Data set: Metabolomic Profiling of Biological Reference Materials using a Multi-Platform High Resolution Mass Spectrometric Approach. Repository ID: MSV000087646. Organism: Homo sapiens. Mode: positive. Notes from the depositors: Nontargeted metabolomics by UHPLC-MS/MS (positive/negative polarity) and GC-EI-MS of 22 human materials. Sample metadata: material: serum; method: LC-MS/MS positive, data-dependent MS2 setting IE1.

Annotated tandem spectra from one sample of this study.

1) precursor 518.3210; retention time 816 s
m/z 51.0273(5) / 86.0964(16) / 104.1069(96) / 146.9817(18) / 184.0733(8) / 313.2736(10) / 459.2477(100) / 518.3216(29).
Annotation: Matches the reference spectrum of LPC 16:0: C24H50NO7P, ion [M+Na]+. Belongs to lysophosphatidylcholine.
Fragment ions: 518.3216 C24H50NNaO7P+ precursor; 459.2477 C21H41NaO7P+; 313.2736 C19H37O3+; 146.9817 C2H5NaO4P+; 104.1069 C5H14NO+; 86.0964 C5H12N+

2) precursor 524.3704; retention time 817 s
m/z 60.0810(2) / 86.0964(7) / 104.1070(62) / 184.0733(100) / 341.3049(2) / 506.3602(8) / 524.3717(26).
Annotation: Level 3: LPC 18:0 | C26H54NO7P | [M+H]+. Branching and the place of the chain on the backbone are not determined.
Fragment ions: 524.3717 C26H55NO7P+ precursor; 506.3602 C26H53NO6P+; 184.0733 C5H15NO4P+; 104.1070 C5H14NO+; 86.0964 C5H12N+

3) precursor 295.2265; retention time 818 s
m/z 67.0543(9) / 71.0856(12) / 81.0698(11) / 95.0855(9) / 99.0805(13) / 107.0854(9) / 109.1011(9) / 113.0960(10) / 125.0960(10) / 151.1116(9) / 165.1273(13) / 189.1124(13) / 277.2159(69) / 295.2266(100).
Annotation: Ion formula C18H31O3+; adduct and structure open. Confidence 1.00.
Fragment ions: 295.2266 C18H31O3+ precursor; 277.2159 C18H29O2+; 165.1273 C11H17O+; 151.1116 C10H15O+; 125.0960 C8H13O+; 113.0960 C7H13O+; 109.1011 C8H13+; 107.0854 C8H11+; 99.0805 C6H11O+; 95.0855 C7H11+; 81.0698 C6H9+; 71.0856 C5H11+; 67.0543 C5H7+

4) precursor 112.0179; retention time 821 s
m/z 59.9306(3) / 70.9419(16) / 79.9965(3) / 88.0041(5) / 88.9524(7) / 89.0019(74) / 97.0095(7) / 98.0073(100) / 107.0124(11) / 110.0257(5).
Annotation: Unassigned.

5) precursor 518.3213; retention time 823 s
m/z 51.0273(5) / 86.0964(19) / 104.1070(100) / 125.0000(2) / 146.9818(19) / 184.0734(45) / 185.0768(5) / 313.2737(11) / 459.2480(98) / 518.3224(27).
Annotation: C24H50NO7P, seen as [M+Na]+: LPC 16:0. The spectrum gives chain length, not branching or attachment site. Belongs to lysophosphatidylcholine.
Fragment ions: 518.3224 C24H50NNaO7P+ precursor; 459.2480 C21H41NaO7P+; 313.2737 C19H37O3+; 146.9818 C2H5NaO4P+; 104.1070 C5H14NO+; 86.0964 C5H12N+

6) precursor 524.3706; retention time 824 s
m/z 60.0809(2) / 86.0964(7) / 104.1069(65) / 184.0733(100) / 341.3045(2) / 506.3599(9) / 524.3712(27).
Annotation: lysophosphatidylcholine; LPC 18:0; C26H54NO7P; [M+H]+. The spectrum gives chain length, not branching or attachment site.
Fragment ions: 524.3712 C26H55NO7P+ precursor; 506.3599 C26H53NO6P+; 184.0733 C5H15NO4P+; 104.1069 C5H14NO+; 86.0964 C5H12N+

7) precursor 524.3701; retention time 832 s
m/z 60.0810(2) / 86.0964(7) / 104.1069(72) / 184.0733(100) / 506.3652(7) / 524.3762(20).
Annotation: [M+H]+ of LPC 18:0, C26H54NO7P (rule-based lipid annotation).
Fragment ions: 524.3762 C26H55NO7P+ precursor; 184.0733 C5H15NO4P+; 104.1069 C5H14NO+; 86.0964 C5H12N+

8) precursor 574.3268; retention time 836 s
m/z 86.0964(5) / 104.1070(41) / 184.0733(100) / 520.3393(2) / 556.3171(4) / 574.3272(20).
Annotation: Ion formula C26H54ClNO8P+; adduct and structure open. Likely class: Glycerophospholipids. Confidence 0.90.
Possible structures for C26H54ClNO8P [M]+ (probability): 14% CCCCCCCCC(O)C(Cl)CCCCCCCC(=O)OC(CO)CO[P+]([O-])(O)OCC[N+](C)(C)C; 86% something else
Fragment ions: 574.3272 C26H54ClNO8P+ precursor; 556.3171 C26H52ClNO7P+; 104.1070 C5H14NO+; 86.0964 C5H12N+

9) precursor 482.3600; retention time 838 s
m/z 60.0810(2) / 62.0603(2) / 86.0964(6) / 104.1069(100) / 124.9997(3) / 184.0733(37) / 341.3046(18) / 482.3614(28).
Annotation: Lipid LPC O-16:0 (C24H52NO6P, [M+H]+), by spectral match. The spectrum gives chain length, not branching or attachment site. Belongs to ether lysophosphatidylcholine.
Fragment ions: 482.3614 C24H53NO6P+ precursor; 184.0733 C5H15NO4P+; 124.9997 C2H6O4P+; 104.1069 C5H14NO+; 86.0964 C5H12N+; 60.0810 C3H10N+

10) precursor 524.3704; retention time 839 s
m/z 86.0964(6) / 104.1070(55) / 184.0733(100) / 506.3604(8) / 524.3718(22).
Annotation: Fragments are those of a lysophosphatidylcholine. Mass fits LPC 18:0, C26H54NO7P, as [M+H]+.
Fragment ions: 524.3718 C26H55NO7P+ precursor; 506.3604 C26H53NO6P+; 184.0733 C5H15NO4P+; 104.1070 C5H14NO+; 86.0964 C5H12N+

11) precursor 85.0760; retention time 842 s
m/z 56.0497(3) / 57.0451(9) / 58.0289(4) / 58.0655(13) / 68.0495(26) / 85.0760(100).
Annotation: Ion formula C4H9N2+; adduct and structure open. Confidence 1.00.
Possible structures for C4H8N2 [M+H]+ (probability): 22% 4-aminobutanenitrile, N#CCCCN; 4% 3,4-dihydro-2H-pyrrol-5-amine, NC1=NCCC1; 74% something else
Fragment ions: 85.0760 C4H9N2+ precursor; 68.0495 C4H6N+; 58.0655 C3H8N+; 57.0451 C2H5N2+; 56.0497 C3H6N+

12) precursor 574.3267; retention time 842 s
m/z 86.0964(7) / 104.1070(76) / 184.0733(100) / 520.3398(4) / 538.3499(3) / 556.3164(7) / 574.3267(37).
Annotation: Ion formula C26H54ClNO8P+; adduct and structure open. Likely class: Glycerophospholipids. Confidence 0.90.
Possible structures for C26H54ClNO8P [M]+ (probability): 14% CCCCCCCCC(O)C(Cl)CCCCCCCC(=O)OC(CO)CO[P+]([O-])(O)OCC[N+](C)(C)C; 86% something else
Fragment ions: 574.3267 C26H54ClNO8P+ precursor; 556.3164 C26H52ClNO7P+; 520.3398 C26H51NO7P+; 104.1070 C5H14NO+; 86.0964 C5H12N+

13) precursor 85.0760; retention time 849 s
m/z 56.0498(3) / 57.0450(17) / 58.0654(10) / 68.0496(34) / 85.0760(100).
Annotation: C4H9N2+; most likely C4H8N2 as [M+H]+. No structure assigned. Confidence 0.97.
Fragment ions: 85.0760 C4H9N2+ precursor; 68.0496 C4H6N+; 58.0654 C3H8N+; 57.0450 C2H5N2+; 56.0498 C3H6N+

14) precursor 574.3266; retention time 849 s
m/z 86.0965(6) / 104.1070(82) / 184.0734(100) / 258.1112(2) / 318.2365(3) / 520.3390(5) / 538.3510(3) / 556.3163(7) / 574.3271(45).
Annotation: Ion formula C26H54ClNO8P+; adduct and structure open. Likely class: Glycerophospholipids. Confidence 0.90.
Possible structures for C26H54ClNO8P [M]+ (probability): 14% CCCCCCCCC(O)C(Cl)CCCCCCCC(=O)OC(CO)CO[P+]([O-])(O)OCC[N+](C)(C)C; 86% something else
Fragment ions: 574.3271 C26H54ClNO8P+ precursor; 556.3163 C26H52ClNO7P+; 520.3390 C26H51NO7P+; 104.1070 C5H14NO+; 86.0965 C5H12N+

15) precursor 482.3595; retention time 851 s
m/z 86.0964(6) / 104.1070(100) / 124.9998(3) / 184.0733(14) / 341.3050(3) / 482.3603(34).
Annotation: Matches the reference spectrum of LPC O-16:0: C24H52NO6P, ion [M+H]+. (ether lysophosphatidylcholine).
Fragment ions: 482.3603 C24H53NO6P+ precursor; 184.0733 C5H15NO4P+; 124.9998 C2H6O4P+; 104.1070 C5H14NO+; 86.0964 C5H12N+

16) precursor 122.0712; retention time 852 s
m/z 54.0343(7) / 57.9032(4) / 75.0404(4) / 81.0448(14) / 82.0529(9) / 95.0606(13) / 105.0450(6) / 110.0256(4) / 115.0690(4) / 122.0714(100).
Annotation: Ion formula C6H8N3+; adduct and structure open. Confidence 1.00.
Fragment ions: 122.0714 C6H8N3+ precursor; 105.0450 C6H5N2+; 95.0606 C5H7N2+; 81.0448 C4H5N2+; 54.0343 C3H4N+

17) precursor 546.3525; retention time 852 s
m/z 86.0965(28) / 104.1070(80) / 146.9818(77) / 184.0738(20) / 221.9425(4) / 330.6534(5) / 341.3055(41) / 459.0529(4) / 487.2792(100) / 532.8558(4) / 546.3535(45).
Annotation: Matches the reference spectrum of LPC 18:0: C26H54NO7P, ion [M+Na]+. Branching and the place of the chain on the backbone are not determined. (lysophosphatidylcholine).
Fragment ions: 546.3535 C26H54NNaO7P+ precursor; 487.2792 C23H45NaO7P+; 341.3055 C21H41O3+; 146.9818 C2H5NaO4P+; 104.1070 C5H14NO+

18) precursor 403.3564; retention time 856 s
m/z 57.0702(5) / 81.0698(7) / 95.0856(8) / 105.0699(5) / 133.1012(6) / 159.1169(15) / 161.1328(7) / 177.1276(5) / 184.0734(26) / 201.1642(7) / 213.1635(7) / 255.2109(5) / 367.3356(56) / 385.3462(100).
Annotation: C27H47O2+; most likely C27H46O2 as [M+H]+. No structure assigned. Likely class: Steroids and steroid derivatives. Confidence 0.82.
Possible structures for C27H46O2 [M+H]+ (probability): 16% CC(C)CCCC(C)C1CCC2C3CC4OC45CC(O)CCC5(C)C3CCC12C; 12% 4beta-hydroxy-cholesterol (LMST01010014), CC(C)CCCC(C)C1CCC2C3CC=C4C(O)C(O)CCC4(C)C3CCC12C; 7% 5Alpha-Cholestan-3Beta-Ol-6-One, CC(C)CCCC(C)C1CCC2C3CC(=O)C4CC(O)CCC4(C)C3CCC12C; 5% CC(C)CCCC(C)C1CC(O)C2C3=C(CCC12C)C1(C)CCC(O)CC1CC3; 3% CC(C)CCCC(C)C1CCC2C3CC(=O)C4CCC(O)CC4(C)C3CCC12C; 57% something else
Fragment ions: 385.3462 C27H45O+; 367.3356 C27H43+; 213.1635 C16H21+; 201.1642 C15H21+; 177.1276 C12H17O+; 161.1328 C12H17+; 159.1169 C12H15+; 133.1012 C10H13+; 105.0699 C8H9+; 95.0856 C7H11+; 81.0698 C6H9+; 57.0702 C4H9+

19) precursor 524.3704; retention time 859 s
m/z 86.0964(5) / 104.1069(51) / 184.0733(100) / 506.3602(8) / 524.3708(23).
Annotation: Level 3: LPC 18:0 | C26H54NO7P | [M+H]+. Branching and the place of the chain on the backbone are not determined.
Fragment ions: 524.3708 C26H55NO7P+ precursor; 506.3602 C26H53NO6P+; 184.0733 C5H15NO4P+; 104.1069 C5H14NO+; 86.0964 C5H12N+

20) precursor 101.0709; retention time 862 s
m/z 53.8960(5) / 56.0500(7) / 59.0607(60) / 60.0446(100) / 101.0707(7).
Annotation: Ion formula C4H9N2O+; adduct and structure open. Confidence 1.00.
Fragment ions: 101.0707 C4H9N2O+ precursor; 60.0446 C2H6NO+; 59.0607 C2H7N2+; 56.0500 C3H6N+

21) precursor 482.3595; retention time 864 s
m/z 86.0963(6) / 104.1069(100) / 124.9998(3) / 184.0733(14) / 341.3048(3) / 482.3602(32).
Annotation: LPC O-16:0, C24H52NO6P, [M+H]+ (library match). The spectrum gives chain length, not branching or attachment site. (ether lysophosphatidylcholine).
Fragment ions: 482.3602 C24H53NO6P+ precursor; 184.0733 C5H15NO4P+; 124.9998 C2H6O4P+; 104.1069 C5H14NO+; 86.0963 C5H12N+

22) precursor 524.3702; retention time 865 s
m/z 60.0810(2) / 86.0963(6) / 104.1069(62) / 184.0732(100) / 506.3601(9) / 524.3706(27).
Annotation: [M+H]+ of LPC 18:0, C26H54NO7P (rule-based lipid annotation). Branching and the place of the chain on the backbone are not determined.
Fragment ions: 524.3706 C26H55NO7P+ precursor; 506.3601 C26H53NO6P+; 184.0732 C5H15NO4P+; 104.1069 C5H14NO+; 86.0963 C5H12N+

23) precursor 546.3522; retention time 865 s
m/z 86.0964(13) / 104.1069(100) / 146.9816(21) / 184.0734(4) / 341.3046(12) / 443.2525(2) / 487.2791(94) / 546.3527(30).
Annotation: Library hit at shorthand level: LPC 18:0 | C26H54NO7P | [M+Na]+. The spectrum gives chain length, not branching or attachment site. Belongs to lysophosphatidylcholine.
Fragment ions: 546.3527 C26H54NNaO7P+ precursor; 487.2791 C23H45NaO7P+; 443.2525 C21H41NaO6P+; 341.3046 C21H41O3+; 146.9816 C2H5NaO4P+; 104.1069 C5H14NO+; 86.0964 C5H12N+

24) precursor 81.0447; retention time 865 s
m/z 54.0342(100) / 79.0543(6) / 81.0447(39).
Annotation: C4H5N2+; most likely C4H4N2 as [M+H]+. No structure assigned. Confidence 0.91.
Possible structures (probability): 34% Pyrimidine, c1cncnc1 as [M+H]+; 7% 1H-imidazol-5-ylmethanol, OCc1cnc[nH]1 as [M+H-H2O]+; 3% Pyrazine, c1cnccn1 as [M+H]+; 56% something else
Fragment ions: 81.0447 C4H5N2+ precursor; 54.0342 C3H4N+

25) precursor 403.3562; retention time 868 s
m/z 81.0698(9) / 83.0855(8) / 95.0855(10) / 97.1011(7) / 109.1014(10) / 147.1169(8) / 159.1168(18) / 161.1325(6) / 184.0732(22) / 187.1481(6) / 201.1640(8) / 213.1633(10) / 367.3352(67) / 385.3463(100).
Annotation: C27H47O2+; most likely C27H46O2 as [M+H]+. No structure assigned. Likely class: Steroids and steroid derivatives. Confidence 0.82.
Possible structures for C27H46O2 [M+H]+ (probability): 16% CC(C)CCCC(C)C1CCC2C3CC4OC45CC(O)CCC5(C)C3CCC12C; 12% 4beta-hydroxy-cholesterol (LMST01010014), CC(C)CCCC(C)C1CCC2C3CC=C4C(O)C(O)CCC4(C)C3CCC12C; 7% 5Alpha-Cholestan-3Beta-Ol-6-One, CC(C)CCCC(C)C1CCC2C3CC(=O)C4CC(O)CCC4(C)C3CCC12C; 5% CC(C)CCCC(C)C1CC(O)C2C3=C(CCC12C)C1(C)CCC(O)CC1CC3; 3% CC(C)CCCC(C)C1CCC2C3CC(=O)C4CCC(O)CC4(C)C3CCC12C; 57% something else
Fragment ions: 385.3463 C27H45O+; 367.3352 C27H43+; 213.1633 C16H21+; 201.1640 C15H21+; 187.1481 C14H19+; 161.1325 C12H17+; 159.1168 C12H15+; 147.1169 C11H15+; 109.1014 C8H13+; 97.1011 C7H13+; 95.0855 C7H11+; 83.0855 C6H11+; 81.0698 C6H9+

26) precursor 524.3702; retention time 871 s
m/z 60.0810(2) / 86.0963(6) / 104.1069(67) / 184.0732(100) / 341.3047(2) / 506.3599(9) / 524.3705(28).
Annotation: Level 3: LPC 18:0 | C26H54NO7P | [M+H]+. Branching and the place of the chain on the backbone are not determined.
Fragment ions: 524.3705 C26H55NO7P+ precursor; 506.3599 C26H53NO6P+; 184.0732 C5H15NO4P+; 104.1069 C5H14NO+; 86.0963 C5H12N+

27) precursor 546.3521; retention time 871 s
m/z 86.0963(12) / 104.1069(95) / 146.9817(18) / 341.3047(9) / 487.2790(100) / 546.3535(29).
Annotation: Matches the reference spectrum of LPC 18:0: C26H54NO7P, ion [M+Na]+. Branching and the place of the chain on the backbone are not determined. (lysophosphatidylcholine).
Fragment ions: 546.3535 C26H54NNaO7P+ precursor; 487.2790 C23H45NaO7P+; 341.3047 C21H41O3+; 146.9817 C2H5NaO4P+; 104.1069 C5H14NO+; 86.0963 C5H12N+

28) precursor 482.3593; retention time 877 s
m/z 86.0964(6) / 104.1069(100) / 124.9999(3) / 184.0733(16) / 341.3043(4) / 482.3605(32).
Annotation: [M+H]+ of LPC O-16:0, C24H52NO6P; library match, given at the level the spectrum supports. The spectrum gives chain length, not branching or attachment site. (ether lysophosphatidylcholine).
Fragment ions: 482.3605 C24H53NO6P+ precursor; 184.0733 C5H15NO4P+; 124.9999 C2H6O4P+; 104.1069 C5H14NO+; 86.0964 C5H12N+

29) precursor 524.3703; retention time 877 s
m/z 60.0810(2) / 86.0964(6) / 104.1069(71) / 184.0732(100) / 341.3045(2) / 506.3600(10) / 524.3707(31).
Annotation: LPC 18:0, C26H54NO7P, [M+H]+; lysophosphatidylcholine by its class-specific fragments. Branching and the place of the chain on the backbone are not determined.
Fragment ions: 524.3707 C26H55NO7P+ precursor; 506.3600 C26H53NO6P+; 184.0732 C5H15NO4P+; 104.1069 C5H14NO+; 86.0964 C5H12N+

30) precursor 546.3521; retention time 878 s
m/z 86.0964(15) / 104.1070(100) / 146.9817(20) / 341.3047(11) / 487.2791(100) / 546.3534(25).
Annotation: C26H54NO7P, seen as [M+Na]+: LPC 18:0. Class: lysophosphatidylcholine.
Fragment ions: 546.3534 C26H54NNaO7P+ precursor; 487.2791 C23H45NaO7P+; 341.3047 C21H41O3+; 146.9817 C2H5NaO4P+; 104.1070 C5H14NO+; 86.0964 C5H12N+

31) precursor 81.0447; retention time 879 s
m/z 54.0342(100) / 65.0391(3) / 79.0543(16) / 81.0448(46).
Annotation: C4H5N2+; most likely C4H4N2 as [M+H]+. No structure assigned. Confidence 0.97.
Possible structures for C4H4N2 [M+H]+ (probability): 14% Pyrimidine, c1cncnc1; 10% Pyrazine, c1cnccn1; 3% Pyridazine, c1ccnnc1; 73% something else
Fragment ions: 81.0448 C4H5N2+ precursor; 54.0342 C3H4N+

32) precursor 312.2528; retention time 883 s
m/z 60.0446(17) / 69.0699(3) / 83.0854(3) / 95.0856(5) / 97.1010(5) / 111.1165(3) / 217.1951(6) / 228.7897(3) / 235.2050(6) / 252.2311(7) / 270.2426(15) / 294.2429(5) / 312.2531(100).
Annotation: Ion formula C18H34NO3+; adduct and structure open. Confidence 0.99.
Fragment ions: 312.2531 C18H34NO3+ precursor; 294.2429 C18H32NO2+; 270.2426 C16H32NO2+; 235.2050 C16H27O+; 217.1951 C16H25+; 111.1165 C8H15+; 97.1010 C7H13+; 95.0856 C7H11+; 83.0854 C6H11+; 69.0699 C5H9+; 60.0446 C2H6NO+

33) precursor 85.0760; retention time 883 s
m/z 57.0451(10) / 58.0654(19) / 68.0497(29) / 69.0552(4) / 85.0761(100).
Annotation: Ion formula C4H9N2+; adduct and structure open. Confidence 1.00.
Possible structures for C4H8N2 [M+H]+ (probability): 22% 4-aminobutanenitrile, N#CCCCN; 4% 3,4-dihydro-2H-pyrrol-5-amine, NC1=NCCC1; 74% something else
Fragment ions: 85.0761 C4H9N2+ precursor; 68.0497 C4H6N+; 58.0654 C3H8N+; 57.0451 C2H5N2+
